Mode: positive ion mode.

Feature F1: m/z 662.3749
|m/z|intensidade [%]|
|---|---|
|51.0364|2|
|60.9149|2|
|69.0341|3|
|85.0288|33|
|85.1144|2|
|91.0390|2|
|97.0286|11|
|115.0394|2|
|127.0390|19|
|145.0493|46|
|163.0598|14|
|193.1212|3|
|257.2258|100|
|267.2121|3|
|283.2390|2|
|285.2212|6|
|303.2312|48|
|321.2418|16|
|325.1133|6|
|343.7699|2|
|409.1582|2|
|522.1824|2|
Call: C32H56NO13+; most likely C32H52O13 as [M+NH4]+. No structure assigned. Likely class: Prenol lipids. Eluted at 5.7 min.
Annotated peaks: 85.0288: C4H5O2+; 97.0286: C5H5O2+; 127.0390: C6H7O3+; 145.0493: C6H9O4+; 163.0598: C6H11O5+; 257.2258: C19H29+; 285.2212: C20H29O+; 303.2312: C20H31O2+; 321.2418: C20H33O3+; 325.1133: C12H21O10+

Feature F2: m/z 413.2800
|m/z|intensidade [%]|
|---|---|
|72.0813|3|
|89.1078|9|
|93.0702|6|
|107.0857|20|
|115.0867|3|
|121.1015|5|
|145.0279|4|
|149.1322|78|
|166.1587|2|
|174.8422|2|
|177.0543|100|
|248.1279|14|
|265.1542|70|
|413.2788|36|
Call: C25H37N2O3+; most likely C25H36N2O3 as [M+H]+. No structure assigned. Eluted at 5.7 min.
Annotated peaks: 89.1078: C4H13N2+; 93.0702: C7H9+; 107.0857: C8H11+; 121.1015: C9H13+; 149.1322: C11H17+; 248.1279: C14H18NO3+; 265.1542: C14H21N2O3+; 413.2788: precursor

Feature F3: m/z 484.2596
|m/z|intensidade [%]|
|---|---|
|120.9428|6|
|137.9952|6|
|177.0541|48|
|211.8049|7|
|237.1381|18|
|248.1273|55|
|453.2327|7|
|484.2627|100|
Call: No confident match or formula. Eluted at 5.6 min.

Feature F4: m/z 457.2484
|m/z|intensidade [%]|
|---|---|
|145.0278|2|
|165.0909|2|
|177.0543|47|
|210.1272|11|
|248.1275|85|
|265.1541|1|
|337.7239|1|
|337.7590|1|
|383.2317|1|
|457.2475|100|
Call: Composition C29H33N2O3+; not identified further. Eluted at 5.9 min.
Annotated peaks: 210.1272: C15H16N+; 248.1275: C14H18NO3+; 457.2475: precursor

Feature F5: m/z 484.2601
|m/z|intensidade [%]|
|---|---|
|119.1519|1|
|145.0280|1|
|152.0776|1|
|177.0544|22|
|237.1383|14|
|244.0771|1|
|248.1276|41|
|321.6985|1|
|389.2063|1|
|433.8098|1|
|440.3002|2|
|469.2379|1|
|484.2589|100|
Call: Unassigned. Eluted at 5.6 min.

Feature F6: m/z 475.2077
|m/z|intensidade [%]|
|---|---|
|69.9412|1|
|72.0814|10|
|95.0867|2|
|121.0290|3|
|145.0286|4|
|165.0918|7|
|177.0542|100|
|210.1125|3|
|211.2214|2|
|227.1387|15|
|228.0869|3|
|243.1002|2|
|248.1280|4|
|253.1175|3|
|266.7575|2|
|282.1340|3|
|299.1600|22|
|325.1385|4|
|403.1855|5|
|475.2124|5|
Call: C24H31N2O8+; most likely C24H30N2O8 as [M+H]+. No structure assigned. Eluted at 5.8 min.
Annotated peaks: 72.0814: C4H10N+; 145.0286: C9H5O2+; 165.0918: C10H13O2+; 227.1387: C11H19N2O3+; 248.1280: C14H18NO3+; 299.1600: C14H23N2O5+; 403.1855: C21H27N2O6+; 475.2124: precursor

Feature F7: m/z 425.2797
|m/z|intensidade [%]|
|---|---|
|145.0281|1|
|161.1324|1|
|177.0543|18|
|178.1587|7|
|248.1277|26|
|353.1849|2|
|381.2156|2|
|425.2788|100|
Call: Composition C26H37N2O3+; not identified further. Eluted at 5.6 min.
Annotated peaks: 161.1324: C12H17+; 178.1587: C12H20N+; 248.1277: C14H18NO3+; 353.1849: C21H25N2O3+; 381.2156: C23H29N2O3+; 425.2788: precursor

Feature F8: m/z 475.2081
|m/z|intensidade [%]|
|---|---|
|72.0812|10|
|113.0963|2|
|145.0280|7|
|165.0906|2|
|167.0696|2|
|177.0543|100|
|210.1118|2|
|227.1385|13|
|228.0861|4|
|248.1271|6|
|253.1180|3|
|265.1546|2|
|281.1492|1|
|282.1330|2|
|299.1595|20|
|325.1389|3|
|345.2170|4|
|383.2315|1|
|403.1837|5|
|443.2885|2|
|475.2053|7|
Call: C24H31N2O8+; most likely C24H30N2O8 as [M+H]+. No structure assigned. Eluted at 5.7 min.
Annotated peaks: 72.0812: C4H10N+; 145.0280: C9H5O2+; 227.1385: C11H19N2O3+; 248.1271: C14H18NO3+; 299.1595: C14H23N2O5+; 475.2053: precursor

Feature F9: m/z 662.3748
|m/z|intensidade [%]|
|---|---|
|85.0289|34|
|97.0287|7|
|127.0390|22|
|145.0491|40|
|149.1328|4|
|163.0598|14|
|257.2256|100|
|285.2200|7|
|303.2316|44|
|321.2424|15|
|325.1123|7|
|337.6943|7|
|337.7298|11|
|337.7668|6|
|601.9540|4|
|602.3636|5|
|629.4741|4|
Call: C32H56NO13+; most likely C32H52O13 as [M+NH4]+. No structure assigned. Likely class: Prenol lipids. Eluted at 5.7 min.
Annotated peaks: 85.0289: C4H5O2+; 97.0287: C5H5O2+; 127.0390: C6H7O3+; 145.0491: C6H9O4+; 163.0598: C6H11O5+; 257.2256: C19H29+; 285.2200: C20H29O+; 303.2316: C20H31O2+; 321.2424: C20H33O3+; 325.1123: C12H21O10+

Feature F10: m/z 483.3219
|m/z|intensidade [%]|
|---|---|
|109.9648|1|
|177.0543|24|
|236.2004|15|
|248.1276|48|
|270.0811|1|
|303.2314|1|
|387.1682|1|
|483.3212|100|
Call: Composition C29H43N2O4+; not identified further. Eluted at 5.9 min.
Annotated peaks: 236.2004: C15H26NO+; 248.1276: C14H18NO3+; 483.3212: precursor

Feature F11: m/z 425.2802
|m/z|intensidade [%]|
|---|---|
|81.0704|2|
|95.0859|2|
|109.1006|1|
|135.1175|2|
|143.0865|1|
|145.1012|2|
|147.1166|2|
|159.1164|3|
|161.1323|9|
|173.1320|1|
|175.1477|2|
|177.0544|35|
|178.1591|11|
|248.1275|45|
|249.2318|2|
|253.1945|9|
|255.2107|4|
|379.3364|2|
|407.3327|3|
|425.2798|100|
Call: Composition C26H37N2O3+; not identified further. Eluted at 5.8 min.
Annotated peaks: 81.0704: C6H9+; 95.0859: C7H11+; 159.1164: C12H15+; 161.1323: C12H17+; 175.1477: C13H19+; 178.1591: C12H20N+; 248.1275: C14H18NO3+; 249.2318: C16H29N2+; 253.1945: C19H25+; 255.2107: C19H27+; 425.2798: precursor

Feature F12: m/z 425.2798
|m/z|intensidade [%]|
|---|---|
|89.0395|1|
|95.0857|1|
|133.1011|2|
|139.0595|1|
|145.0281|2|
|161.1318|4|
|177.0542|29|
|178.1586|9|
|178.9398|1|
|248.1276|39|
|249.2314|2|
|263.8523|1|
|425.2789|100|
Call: Composition C26H37N2O3+; not identified further. Eluted at 5.7 min.
Annotated peaks: 133.1011: C10H13+; 145.0281: C9H5O2+; 161.1318: C12H17+; 178.1586: C12H20N+; 248.1276: C14H18NO3+; 249.2314: C16H29N2+; 425.2789: precursor

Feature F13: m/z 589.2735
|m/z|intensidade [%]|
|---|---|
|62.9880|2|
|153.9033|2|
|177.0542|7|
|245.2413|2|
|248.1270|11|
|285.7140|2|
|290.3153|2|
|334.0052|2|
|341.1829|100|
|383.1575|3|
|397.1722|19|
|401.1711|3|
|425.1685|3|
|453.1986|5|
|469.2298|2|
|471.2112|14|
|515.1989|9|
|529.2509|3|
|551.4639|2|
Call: Unassigned. Eluted at 5.8 min.

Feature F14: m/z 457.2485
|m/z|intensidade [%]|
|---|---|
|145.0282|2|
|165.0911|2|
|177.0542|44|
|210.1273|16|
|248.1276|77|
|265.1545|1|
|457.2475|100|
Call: Composition C29H33N2O3+; not identified further. Eluted at 5.9 min.
Annotated peaks: 210.1273: C15H16N+; 248.1276: C14H18NO3+; 457.2475: precursor

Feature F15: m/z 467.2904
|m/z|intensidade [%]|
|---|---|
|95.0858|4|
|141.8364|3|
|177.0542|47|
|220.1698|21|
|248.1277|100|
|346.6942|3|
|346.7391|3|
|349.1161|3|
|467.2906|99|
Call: Composition C28H39N2O4+; not identified further. Eluted at 5.6 min.
Annotated peaks: 95.0858: C7H11+; 220.1698: C14H22NO+; 248.1277: C14H18NO3+; 467.2906: precursor

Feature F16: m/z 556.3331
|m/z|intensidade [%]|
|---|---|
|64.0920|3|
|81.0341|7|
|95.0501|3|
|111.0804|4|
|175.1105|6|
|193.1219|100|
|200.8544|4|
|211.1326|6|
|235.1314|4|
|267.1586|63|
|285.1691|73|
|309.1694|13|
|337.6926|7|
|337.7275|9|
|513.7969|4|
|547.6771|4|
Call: Unknown. Eluted at 5.8 min.

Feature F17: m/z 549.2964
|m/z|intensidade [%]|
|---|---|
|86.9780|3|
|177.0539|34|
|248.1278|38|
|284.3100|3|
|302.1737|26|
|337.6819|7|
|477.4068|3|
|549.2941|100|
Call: No annotation. Eluted at 5.8 min.

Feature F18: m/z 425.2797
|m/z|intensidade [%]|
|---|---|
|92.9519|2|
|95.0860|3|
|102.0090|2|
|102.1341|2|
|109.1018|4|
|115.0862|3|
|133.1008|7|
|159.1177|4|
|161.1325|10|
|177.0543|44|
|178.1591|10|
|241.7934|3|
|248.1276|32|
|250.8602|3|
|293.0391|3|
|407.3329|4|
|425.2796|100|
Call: Composition C26H37N2O3+; not identified further. Eluted at 5.7 min.
Annotated peaks: 95.0860: C7H11+; 109.1018: C8H13+; 115.0862: C5H11N2O+; 133.1008: C10H13+; 161.1325: C12H17+; 178.1591: C12H20N+; 248.1276: C14H18NO3+; 425.2796: precursor

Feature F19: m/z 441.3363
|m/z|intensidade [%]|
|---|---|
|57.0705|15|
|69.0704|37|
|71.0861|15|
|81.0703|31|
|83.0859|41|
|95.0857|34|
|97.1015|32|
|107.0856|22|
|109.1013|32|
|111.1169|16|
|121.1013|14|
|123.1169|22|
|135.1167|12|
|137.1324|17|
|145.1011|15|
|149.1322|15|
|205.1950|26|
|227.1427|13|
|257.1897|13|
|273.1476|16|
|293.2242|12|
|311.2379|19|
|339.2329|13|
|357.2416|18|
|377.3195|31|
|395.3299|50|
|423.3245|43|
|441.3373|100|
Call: Composition C29H45O3+; not identified further. Eluted at 5.8 min.
Annotated peaks: 57.0705: C4H9+; 69.0704: C5H9+; 71.0861: C5H11+; 81.0703: C6H9+; 83.0859: C6H11+; 95.0857: C7H11+; 97.1015: C7H13+; 107.0856: C8H11+; 109.1013: C8H13+; 111.1169: C8H15+; 121.1013: C9H13+; 123.1169: C9H15+; 135.1167: C10H15+; 137.1324: C10H17+; 145.1011: C11H13+; 149.1322: C11H17+; 205.1950: C15H25+; 227.1427: C16H19O+; 257.1897: C18H25O+; 273.1476: C17H21O3+; 357.2416: C23H33O3+; 377.3195: C28H41+; 395.3299: C28H43O+; 423.3245: C29H43O2+; 441.3373: precursor

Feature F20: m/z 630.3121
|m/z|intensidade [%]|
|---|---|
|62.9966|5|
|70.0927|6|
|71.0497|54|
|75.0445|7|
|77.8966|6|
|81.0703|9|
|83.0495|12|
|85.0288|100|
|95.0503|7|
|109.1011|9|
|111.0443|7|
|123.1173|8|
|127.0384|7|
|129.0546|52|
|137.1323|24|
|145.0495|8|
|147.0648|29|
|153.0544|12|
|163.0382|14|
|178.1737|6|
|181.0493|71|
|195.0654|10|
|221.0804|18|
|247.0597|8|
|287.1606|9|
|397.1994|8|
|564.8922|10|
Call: C30H48NO13+; most likely C30H44O13 as [M+NH4]+. No structure assigned. Eluted at 5.7 min.
Annotated peaks: 71.0497: C4H7O+; 75.0445: C3H7O2+; 81.0703: C6H9+; 83.0495: C5H7O+; 85.0288: C4H5O2+; 109.1011: C8H13+; 111.0443: C6H7O2+; 123.1173: C9H15+; 127.0384: C6H7O3+; 129.0546: C6H9O3+; 137.1323: C10H17+; 145.0495: C6H9O4+; 147.0648: C6H11O4+; 153.0544: C8H9O3+; 163.0382: C9H7O3+; 181.0493: C9H9O4+; 195.0654: C10H11O4+; 221.0804: C12H13O4+; 247.0597: C13H11O5+

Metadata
Source: Nandina domestica
Mass spectrometer: Orbitrap Fusion
Setting: botanical garden, adult live plants
Material: stem
Project: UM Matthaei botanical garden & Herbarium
